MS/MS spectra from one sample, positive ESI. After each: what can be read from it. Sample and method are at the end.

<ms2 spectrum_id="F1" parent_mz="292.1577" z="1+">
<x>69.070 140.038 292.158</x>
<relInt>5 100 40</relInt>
<assignment>"C5H9+" "C3H10NO3S+" "precursor"</assignment>
</ms2>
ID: C13H26NO4S+; most likely C13H25NO4S as [M+H]+. No structure assigned. (p = 0.93). Elutes at 10.6 min. Collision energy 30.
Chance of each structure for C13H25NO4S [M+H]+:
2-[[(E)-dec-2-enoyl]-methylamino]ethanesulfonic acid, CCCCCCCC=CC(=O)N(C)CCS(=O)(=O)O: 0.32
other: 0.68

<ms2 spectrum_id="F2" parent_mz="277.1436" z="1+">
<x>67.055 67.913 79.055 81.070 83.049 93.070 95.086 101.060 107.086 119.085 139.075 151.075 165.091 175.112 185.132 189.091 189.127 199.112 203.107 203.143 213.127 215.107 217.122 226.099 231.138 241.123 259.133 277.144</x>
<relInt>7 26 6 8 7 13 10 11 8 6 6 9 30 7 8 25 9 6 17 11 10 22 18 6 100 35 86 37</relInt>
<assignment>"C5H7+" "" "C6H7+" "C6H9+" "C5H7O+" "C7H9+" "C7H11+" "C5H9O2+" "C8H11+" "C9H11+" "C8H11O2+" "C9H11O2+" "C10H13O2+" "C12H15O+" "C14H17+ (C2H4O4 lost)" "C12H13O2+ (C4H8O2 lost)" "C13H17O+ (C3H4O3 lost)" "C14H15O+ (C2H6O3 lost)" "C13H15O2+ (C3H6O2 lost)" "C14H19O+ (C2H2O3 lost)" "C15H17O+ (CH2O2 + H2O lost)" "C14H15O2+ (C2H6O2 lost)" "C14H17O2+ (C2H4O2 lost)" "" "C15H19O2+ (CH2O2 lost)" "C16H17O2+ (2 H2O lost)" "C16H19O3+ (H2O lost)" "precursor"</assignment>
</ms2>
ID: C16H21O4+; most likely C16H20O4 as [M+H]+. No structure assigned. (p = 0.83). Elutes at 10.9 min. Collision energy 30.
Chance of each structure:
CC1=C(C)C(=O)C(CCC2(C)CCC(=O)O2)=C(C)C1=O as [M+H]+: 0.21
CC(=CCC1=C(C)C(=O)C(C)=C(C)C1=O)CCC(=O)O as [M+H]+: 0.16
Tocopheronic acid, CC1=C(C)C(=O)C(CCC(C)(O)CCC(=O)O)=C(C)C1=O as [M+H-H2O]+: 0.07
other: 0.56

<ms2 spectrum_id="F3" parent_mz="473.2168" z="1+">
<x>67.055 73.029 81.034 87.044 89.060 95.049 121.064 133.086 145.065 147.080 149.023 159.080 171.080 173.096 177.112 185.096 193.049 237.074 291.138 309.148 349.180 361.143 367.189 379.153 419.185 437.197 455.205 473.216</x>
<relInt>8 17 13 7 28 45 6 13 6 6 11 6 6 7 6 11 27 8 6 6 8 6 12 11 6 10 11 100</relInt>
<assignment>"C5H7+" "C3H5O2+" "C5H5O+" "C4H7O2+" "C4H9O2+" "C6H7O+" "C8H9O+" "" "C10H9O+" "C10H11O+" "C8H5O3+" "C11H11O+" "C12H11O+" "C12H13O+" "C8H17O4+" "C13H13O+" "C10H9O4+" "" "C20H19O2+" "C20H21O3+" "C23H25O3+" "C23H21O4+" "C23H27O4+" "C23H23O5+ (C3H10O3 lost)" "C26H27O5+ (3 H2O lost)" "C26H29O6+ (2 H2O lost)" "C26H31O7+ (H2O lost)" "precursor"</assignment>
</ms2>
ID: Best ion formula, uncertain: C26H33O8+. (p = 0.84). Elutes at 10.9 min. Collision energy 30.
Chance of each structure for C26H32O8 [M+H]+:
deoxylimonoic acid, CC1=C2CC(=O)OC(c3ccoc3)C2(C)CCC1C12COC(=O)CC1OC(C)(C)C2CC(=O)O: 0.22
other: 0.78

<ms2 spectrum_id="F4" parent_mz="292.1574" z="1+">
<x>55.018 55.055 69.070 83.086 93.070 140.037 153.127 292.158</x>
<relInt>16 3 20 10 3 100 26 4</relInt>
<assignment>"C3H3O+" "" "C5H9+" "C6H11+" "" "C3H10NO3S+" "C10H17O+" "precursor"</assignment>
</ms2>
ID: C13H26NO4S+; most likely C13H25NO4S as [M+H]+. No structure assigned. Likely class: Organic sulfonic acids and derivatives. (p = 0.96). Elutes at 11.0 min. Collision energy 30.
Chance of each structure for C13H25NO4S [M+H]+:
2-[[(E)-dec-2-enoyl]-methylamino]ethanesulfonic acid, CCCCCCCC=CC(=O)N(C)CCS(=O)(=O)O: 0.33
other: 0.67

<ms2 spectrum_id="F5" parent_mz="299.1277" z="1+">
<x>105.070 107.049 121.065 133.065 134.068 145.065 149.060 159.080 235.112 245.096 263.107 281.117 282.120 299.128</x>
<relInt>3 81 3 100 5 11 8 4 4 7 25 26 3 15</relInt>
<assignment>"C8H9+" "C7H7O+ from *Cc1cccc(O)c1" "C8H9O+" "C9H9O+" "" "C10H9O+" "C9H9O2+" "C11H11O+" "C17H15O+ (CH2O2 + H2O lost)" "C18H13O+ (3 H2O lost)" "C18H15O2+ (2 H2O lost)" "C18H17O3+ (H2O lost)" "" "precursor"</assignment>
</ms2>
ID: [M+H]+, C18H18O4, O=C1OCC(Cc2cccc(O)c2)C1Cc1cccc(O)c1, Enterolactone [level 2] Isomers are not excluded. Elutes at 11.0 min. Collision energy 30.

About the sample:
Acquired on: Thermo Scientific Q Exactive Plus
MassIVE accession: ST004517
